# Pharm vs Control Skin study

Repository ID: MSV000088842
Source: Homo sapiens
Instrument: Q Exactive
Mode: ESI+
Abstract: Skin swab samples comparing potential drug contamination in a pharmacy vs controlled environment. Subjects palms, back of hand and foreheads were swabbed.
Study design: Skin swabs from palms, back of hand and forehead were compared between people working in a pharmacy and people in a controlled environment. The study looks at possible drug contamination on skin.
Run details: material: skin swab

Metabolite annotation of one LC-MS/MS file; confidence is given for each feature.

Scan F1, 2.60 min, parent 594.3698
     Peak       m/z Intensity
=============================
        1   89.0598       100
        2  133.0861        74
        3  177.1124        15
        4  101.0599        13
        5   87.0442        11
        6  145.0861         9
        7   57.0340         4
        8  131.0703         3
Ion C25H56NO14+, likely [M+NH4]+ of C25H52O14; structure open. Confidence 0.97.
Structure candidates for C25H52O14 [M+NH4]+, most likely first: OCCOCCOCCOCCOCCOCCOCC(O)COCCOCCOCCOCCOCCO (in silico) (7%); OCCOCCOCCOCCOCCOCCOCCOCCOCCOCCOCCOCC(O)CO (in silico) (5%); COC(O)COCCOCCOCCOCCOCCOCCOCCOCCOCCOCCOCCO (4%); OCCOCCOCCOCCOCCOCCOCCOCC(O)COCCOCCOCCOCCO (in silico) (3%); not listed (81%)
Peaks: 177.1124 C8H17O4+; 145.0861 C7H13O3+; 133.0861 C6H13O3+; 101.0599 C5H9O2+; 89.0598 C4H9O2+; 87.0442 C4H7O2+; 57.0340 C3H5O+

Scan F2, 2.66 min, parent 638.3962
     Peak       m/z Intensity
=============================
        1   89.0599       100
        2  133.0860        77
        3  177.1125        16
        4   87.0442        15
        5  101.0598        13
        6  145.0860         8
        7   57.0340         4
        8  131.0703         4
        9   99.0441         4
Ion C27H60NO15+, likely [M+NH4]+ of C27H56O15; structure open. Confidence 0.96.
Structure candidates for C27H56O15 [M+NH4]+, most likely first: OCCOCCOCCOCCOCCOCCOCCOCCOCCOCCOCCOCOCCOCCO (11%); OCCOCCOCCOCCOCCOCCOCC(O)COCCOCCOCCOCCOCCOCCO (in silico) (10%); not listed (79%)
Peaks: 177.1125 C8H17O4+; 145.0860 C7H13O3+; 133.0860 C6H13O3+; 101.0598 C5H9O2+; 89.0599 C4H9O2+; 87.0442 C4H7O2+; 57.0340 C3H5O+

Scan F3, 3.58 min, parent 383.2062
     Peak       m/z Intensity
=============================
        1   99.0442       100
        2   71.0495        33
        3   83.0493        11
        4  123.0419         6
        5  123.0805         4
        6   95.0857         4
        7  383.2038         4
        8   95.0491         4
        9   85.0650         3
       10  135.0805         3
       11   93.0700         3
Ion formula probably C20H31O7+. Another ion of the same compound would help confirm this. Confidence 0.69.
Peaks: 383.2038 precursor; 123.0805 C8H11O+; 99.0442 C5H7O2+; 83.0493 C5H7O+; 71.0495 C4H7O+

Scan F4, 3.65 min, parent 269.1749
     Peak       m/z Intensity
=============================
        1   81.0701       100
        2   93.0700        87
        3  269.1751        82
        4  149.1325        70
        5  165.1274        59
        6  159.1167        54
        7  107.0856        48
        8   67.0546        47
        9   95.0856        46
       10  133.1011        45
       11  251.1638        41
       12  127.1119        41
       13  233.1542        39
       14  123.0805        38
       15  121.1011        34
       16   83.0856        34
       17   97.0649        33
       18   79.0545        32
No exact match. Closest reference: FA 18:2;O3 ([M+H-H2O]+ 311.2217), shifted by -42.0470 (-C3H6). That gives C15H25O4+. The link is tentative.
Peaks: 269.1751 precursor; 251.1638 C15H23O3+ (loss of H2O); 233.1542 C15H21O2+ (loss of 2 H2O); 165.1274 C11H17O+; 159.1167 C12H15+; 149.1325 C11H17+; 133.1011 C10H13+; 123.0805 C8H11O+; 121.1011 C9H13+; 107.0856 C8H11+; 97.0649 C6H9O+; 95.0856 C7H11+; 93.0700 C7H9+; 83.0856 C6H11+; 81.0701 C6H9+; 79.0545 C6H7+; 67.0546 C5H7+

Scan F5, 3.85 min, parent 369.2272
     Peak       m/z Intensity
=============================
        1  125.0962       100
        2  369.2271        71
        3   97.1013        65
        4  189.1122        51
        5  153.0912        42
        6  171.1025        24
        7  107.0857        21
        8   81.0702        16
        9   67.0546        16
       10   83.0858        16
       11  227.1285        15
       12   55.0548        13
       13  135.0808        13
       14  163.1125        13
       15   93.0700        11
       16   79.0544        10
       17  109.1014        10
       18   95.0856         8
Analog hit: 2-[5-[2-[2-[5-(2-oxopropyl)oxolan-2-yl]propanoyloxy]butyl]oxolan-2-yl]propanoic acid | CCC(CC1CCC(C(C)C(=O)O)O1)OC(=O)C(C)C1CCC(CC(C)=O)O1 | [M+H-H2O]+ | delta -12.0000 | -C. Ion formula C20H33O6+. The link is tentative.
Peaks: 369.2271 precursor; 189.1122 C9H17O4+; 171.1025 C9H15O3+; 163.1125 C11H15O+; 153.0912 C9H13O2+; 135.0808 C9H11O+; 125.0962 C8H13O+; 109.1014 C8H13+; 107.0857 C8H11+; 97.1013 C7H13+; 95.0856 C7H11+; 93.0700 C7H9+; 83.0858 C6H11+; 81.0702 C6H9+; 79.0544 C6H7+; 67.0546 C5H7+; 55.0548 C4H7+

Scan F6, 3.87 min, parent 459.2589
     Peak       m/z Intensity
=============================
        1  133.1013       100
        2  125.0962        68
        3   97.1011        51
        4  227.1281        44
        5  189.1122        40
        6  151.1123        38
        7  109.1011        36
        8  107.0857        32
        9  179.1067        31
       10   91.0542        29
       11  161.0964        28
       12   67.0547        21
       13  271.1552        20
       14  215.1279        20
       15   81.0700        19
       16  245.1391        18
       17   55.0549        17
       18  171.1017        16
Ion formula probably C23H39O9+. Confidence 0.83.
Peaks: 271.1552 C14H23O5+; 245.1391 C12H21O5+; 227.1281 C12H19O4+; 215.1279 C11H19O4+; 189.1122 C9H17O4+; 179.1067 C11H15O2+; 171.1017 C9H15O3+; 161.0964 C11H13O+; 151.1123 C10H15O+; 133.1013 C10H13+; 125.0962 C8H13O+; 109.1011 C8H13+; 107.0857 C8H11+; 97.1011 C7H13+; 91.0542 C7H7+; 81.0700 C6H9+; 67.0547 C5H7+; 55.0549 C4H7+

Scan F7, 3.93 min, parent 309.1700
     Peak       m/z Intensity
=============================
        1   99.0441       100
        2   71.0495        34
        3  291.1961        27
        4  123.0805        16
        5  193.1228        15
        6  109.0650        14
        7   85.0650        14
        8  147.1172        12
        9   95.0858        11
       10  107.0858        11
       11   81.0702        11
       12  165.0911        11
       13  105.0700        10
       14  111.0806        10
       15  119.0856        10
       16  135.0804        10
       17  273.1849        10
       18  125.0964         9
Composition C17H25O5+; not identified further. Confidence 0.96.
Peaks: 193.1228 C12H17O2+; 165.0911 C10H13O2+; 147.1172 C11H15+; 135.0804 C9H11O+; 125.0964 C8H13O+; 123.0805 C8H11O+; 119.0856 C9H11+; 111.0806 C7H11O+; 109.0650 C7H9O+; 107.0858 C8H11+; 105.0700 C8H9+; 99.0441 C5H7O2+; 95.0858 C7H11+; 85.0650 C5H9O+; 81.0702 C6H9+; 71.0495 C4H7O+

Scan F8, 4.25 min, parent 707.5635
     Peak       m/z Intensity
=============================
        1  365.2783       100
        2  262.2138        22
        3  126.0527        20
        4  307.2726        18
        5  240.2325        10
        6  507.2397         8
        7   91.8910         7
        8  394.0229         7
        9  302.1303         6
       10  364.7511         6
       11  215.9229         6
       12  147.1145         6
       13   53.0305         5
Composition C38H76N4NaO6+; not identified further. Confidence 0.98.
Peaks: 365.2783 C19H38N2NaO3+; 307.2726 C17H36N2NaO+; 240.2325 C15H30NO+; 126.0527 C4H9NNaO2+

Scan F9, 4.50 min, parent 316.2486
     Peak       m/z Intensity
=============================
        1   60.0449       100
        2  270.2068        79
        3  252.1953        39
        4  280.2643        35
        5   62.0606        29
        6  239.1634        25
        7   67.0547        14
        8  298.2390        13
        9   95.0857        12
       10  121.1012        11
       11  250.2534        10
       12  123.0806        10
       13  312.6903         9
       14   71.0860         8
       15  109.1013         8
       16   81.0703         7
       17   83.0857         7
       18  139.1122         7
Composition C17H34NO4+; not identified further. Confidence 1.00.
Peaks: 298.2390 C17H32NO3+ (loss of H2O); 270.2068 C15H28NO3+ (loss of C2H6O); 252.1953 C15H26NO2+ (loss of C2H8O2); 139.1122 C9H15O+; 123.0806 C8H11O+; 121.1012 C9H13+; 109.1013 C8H13+; 95.0857 C7H11+; 83.0857 C6H11+; 81.0703 C6H9+; 71.0860 C5H11+; 67.0547 C5H7+; 62.0606 C2H8NO+; 60.0449 C2H6NO+

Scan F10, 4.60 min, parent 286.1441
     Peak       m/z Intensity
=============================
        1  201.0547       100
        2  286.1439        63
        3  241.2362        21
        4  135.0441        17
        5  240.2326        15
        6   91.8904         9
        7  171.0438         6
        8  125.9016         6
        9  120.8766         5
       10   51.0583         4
Composition C17H20NO3+; not identified further. Confidence 1.00.
Peaks: 286.1439 precursor; 201.0547 C12H9O3+ (loss of C5H11N); 171.0438 C11H7O2+; 135.0441 C8H7O2+

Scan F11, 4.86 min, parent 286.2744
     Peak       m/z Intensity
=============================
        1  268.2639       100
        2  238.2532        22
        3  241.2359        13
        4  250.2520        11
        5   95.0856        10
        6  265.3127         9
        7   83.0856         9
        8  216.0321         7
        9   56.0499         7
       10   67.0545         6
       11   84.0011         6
Ion C17H36NO2+, likely [M+H]+ of C17H35NO2; structure open. Confidence 0.95.
Peaks: 268.2639 C17H34NO+ (loss of H2O); 238.2532 C16H32N+ (loss of CH4O2); 95.0856 C7H11+; 83.0856 C6H11+; 67.0545 C5H7+; 56.0499 C3H6N+

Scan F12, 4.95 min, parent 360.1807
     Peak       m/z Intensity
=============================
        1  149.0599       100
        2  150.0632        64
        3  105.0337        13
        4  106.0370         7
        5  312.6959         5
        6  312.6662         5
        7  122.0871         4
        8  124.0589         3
No confident match or formula.

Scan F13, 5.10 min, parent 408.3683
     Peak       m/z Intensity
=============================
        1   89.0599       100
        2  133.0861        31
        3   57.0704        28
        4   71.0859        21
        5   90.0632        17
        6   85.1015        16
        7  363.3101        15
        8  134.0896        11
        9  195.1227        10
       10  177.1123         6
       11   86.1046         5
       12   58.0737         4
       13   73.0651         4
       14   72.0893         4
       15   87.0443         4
Ion C22H50NO5+, likely [M+NH4]+ of C22H46O5; structure open. Confidence 0.96.
Structure candidates for C22H46O5 [M+NH4]+, most likely first: 2-[2-[2-(2-tetradecoxyethoxy)ethoxy]ethoxy]ethanol, CCCCCCCCCCCCCCOCCOCCOCCOCCO (56%); not listed (44%)
Peaks: 363.3101 C20H43O5+ (loss of C2H7N); 195.1227 C8H19O5+; 85.1015 C6H13+; 73.0651 C4H9O+; 71.0859 C5H11+; 57.0704 C4H9+

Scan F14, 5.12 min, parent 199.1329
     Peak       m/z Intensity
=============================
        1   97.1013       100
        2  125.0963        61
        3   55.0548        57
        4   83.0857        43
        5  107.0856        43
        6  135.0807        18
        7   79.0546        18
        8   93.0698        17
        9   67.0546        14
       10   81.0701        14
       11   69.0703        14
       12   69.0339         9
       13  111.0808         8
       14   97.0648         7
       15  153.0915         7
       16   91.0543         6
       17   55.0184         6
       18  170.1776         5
Level 3: related to the [M+H-H2O]+ ion of Azelaic acid, O=C(O)CCCCCCCC(=O)O, with +C2H4 (+28.0313 Da). Ion formula C11H19O3+. Probably C2H4 more (chain two carbons longer, or two methyls); the site is not known. Treat the relationship as a lead only.
Peaks: 135.0807 C9H11O+ (loss of C2H8O2); 125.0963 C8H13O+ (loss of C3H6O2); 111.0808 C7H11O+ (loss of C4H8O2); 107.0856 C8H11+ (loss of C3H8O3); 97.1013 C7H13+; 97.0648 C6H9O+; 93.0698 C7H9+; 91.0543 C7H7+; 83.0857 C6H11+; 81.0701 C6H9+; 79.0546 C6H7+; 69.0703 C5H9+; 69.0339 C4H5O+; 67.0546 C5H7+; 55.0548 C4H7+; 55.0184 C3H3O+

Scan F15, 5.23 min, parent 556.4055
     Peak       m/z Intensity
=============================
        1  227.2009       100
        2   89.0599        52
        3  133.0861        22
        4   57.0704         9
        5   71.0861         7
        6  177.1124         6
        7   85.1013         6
Ion C27H58NO10+, likely [M+NH4]+ of C27H54O10; structure open. Confidence 0.98.
Structure candidates for C27H54O10 [M+NH4]+, most likely first: CCCCCCCCCCCC(=O)OCCOCC(O)COCCOCCOCCOCCOCCO (in silico) (9%); CCCCCCCCCCCC(=O)OCCOCCOCC(O)COCCOCCOCCOCCO (in silico) (7%); not listed (84%)
Peaks: 227.2009 C14H27O2+; 177.1124 C8H17O4+; 133.0861 C6H13O3+; 89.0599 C4H9O2+; 85.1013 C6H13+; 71.0861 C5H11+; 57.0704 C4H9+

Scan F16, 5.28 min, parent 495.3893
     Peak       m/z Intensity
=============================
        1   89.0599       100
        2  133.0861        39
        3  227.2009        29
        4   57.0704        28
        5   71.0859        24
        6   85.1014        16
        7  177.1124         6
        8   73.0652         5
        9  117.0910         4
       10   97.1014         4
Level 3: related to the [M+H]+ ion of Laureth-5, CCCCCCCCCCCCOCCOCCOCCOCCOCCO, with +C4H8O2 (+88.0524 Da). Likely C26H54O8, observed as [M+H]+. The formula is firmer than the structure.
Peaks: 177.1124 C8H17O4+; 133.0861 C6H13O3+; 117.0910 C6H13O2+; 97.1014 C7H13+; 89.0599 C4H9O2+; 85.1014 C6H13+; 73.0652 C4H9O+; 71.0859 C5H11+; 57.0704 C4H9+

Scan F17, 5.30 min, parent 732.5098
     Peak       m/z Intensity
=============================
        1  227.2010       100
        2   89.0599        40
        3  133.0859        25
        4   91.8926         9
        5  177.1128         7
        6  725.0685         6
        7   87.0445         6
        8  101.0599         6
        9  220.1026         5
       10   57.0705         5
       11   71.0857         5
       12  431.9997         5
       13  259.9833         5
Ion C35H74NO14+, likely [M+NH4]+ of C35H70O14; structure open. Confidence 0.96.
Structure candidates for C35H70O14 [M+NH4]+, most likely first: CCCCCCCCCCCC(=O)OCCOCCOCCOCCOCCOCCOCCOCCOCCOCCOCC(O)CO (in silico) (6%); CCCCCCCCCCCC(=O)OCCOCCOCCOCCOCCOCCOCC(O)COCCOCCOCCOCCO (in silico) (5%); CCCCCCCCCCCC(=O)OCCOCC(O)COCCOCCOCCOCCOCCOCCOCCOCCOCCO (in silico) (4%); not listed (85%)
Peaks: 227.2010 C14H27O2+; 177.1128 C8H17O4+; 133.0859 C6H13O3+; 101.0599 C5H9O2+; 89.0599 C4H9O2+; 87.0445 C4H7O2+; 71.0857 C5H11+; 57.0705 C4H9+

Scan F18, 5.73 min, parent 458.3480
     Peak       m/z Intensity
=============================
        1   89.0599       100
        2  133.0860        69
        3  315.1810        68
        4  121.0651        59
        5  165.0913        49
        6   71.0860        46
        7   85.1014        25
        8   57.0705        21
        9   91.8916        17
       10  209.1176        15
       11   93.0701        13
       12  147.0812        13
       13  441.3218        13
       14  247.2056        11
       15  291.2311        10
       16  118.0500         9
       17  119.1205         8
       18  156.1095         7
Composition C25H48NO6+; not identified further. Likely class: Benzene and substituted derivatives. Confidence 1.00.
Peaks: 441.3218 C25H45O6+ (loss of NH3); 315.1810 C16H27O6+; 247.2056 C17H27O+; 209.1176 C12H17O3+; 165.0913 C10H13O2+; 147.0812 C10H11O+; 121.0651 C8H9O+; 93.0701 C7H9+; 85.1014 C6H13+; 71.0860 C5H11+; 57.0705 C4H9+

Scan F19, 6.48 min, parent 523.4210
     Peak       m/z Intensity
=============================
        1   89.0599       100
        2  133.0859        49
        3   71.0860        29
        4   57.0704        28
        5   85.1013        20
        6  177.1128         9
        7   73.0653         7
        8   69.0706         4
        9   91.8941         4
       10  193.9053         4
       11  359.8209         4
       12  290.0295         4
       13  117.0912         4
Ion C28H59O8+, likely [M+H]+ of C28H58O8; structure open. Likely class: Organooxygen compounds. Confidence 0.98.
Structure candidates for C28H58O8 [M+H]+, most likely first: CCCCCCCCCCCCCCOCCOCCOCCOCCOCCOCCOCCO (48%); CCCCCCCCCCCC(C)COCCOCCOCCOCCOCCOCCOCCO (in silico) (3%); not listed (49%)
Peaks: 85.1013 C6H13+; 73.0653 C4H9O+; 71.0860 C5H11+; 69.0706 C5H9+; 57.0704 C4H9+

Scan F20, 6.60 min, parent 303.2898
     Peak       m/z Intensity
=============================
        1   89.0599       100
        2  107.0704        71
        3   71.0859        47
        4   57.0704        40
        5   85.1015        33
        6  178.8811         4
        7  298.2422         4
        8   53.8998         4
Ion C18H39O3+, likely [M+H]+ of C18H38O3; structure open. Confidence 0.99.
Structure candidates for C18H38O3 [M+H]+, most likely first: 2-(2-tetradecoxyethoxy)ethanol, CCCCCCCCCCCCCCOCCOCCO (51%); not listed (49%)
Peaks: 107.0704 C4H11O3+; 85.1015 C6H13+; 71.0859 C5H11+; 57.0704 C4H9+

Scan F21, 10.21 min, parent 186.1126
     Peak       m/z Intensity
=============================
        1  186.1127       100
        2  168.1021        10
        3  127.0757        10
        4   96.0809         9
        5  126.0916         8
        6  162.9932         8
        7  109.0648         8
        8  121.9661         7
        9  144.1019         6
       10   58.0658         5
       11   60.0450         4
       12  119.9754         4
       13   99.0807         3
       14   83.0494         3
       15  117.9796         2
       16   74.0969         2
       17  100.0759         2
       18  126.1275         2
Composition C9H16NO3+; not identified further. Confidence 0.98.
Peaks: 186.1127 precursor; 168.1021 C9H14NO2+ (loss of H2O); 144.1019 C7H14NO2+ (loss of C2H2O); 127.0757 C7H11O2+ (loss of C2H5NO); 126.0916 C7H12NO+ (loss of C2H4O2); 109.0648 C7H9O+ (loss of C2H7NO2); 100.0759 C5H10NO+ (loss of C4H6O2); 99.0807 C6H11O+ (loss of C3H5NO2); 96.0809 C6H10N+ (loss of C3H6O3); 83.0494 C5H7O+; 74.0969 C4H12N+; 60.0450 C2H6NO+; 58.0658 C3H8N+
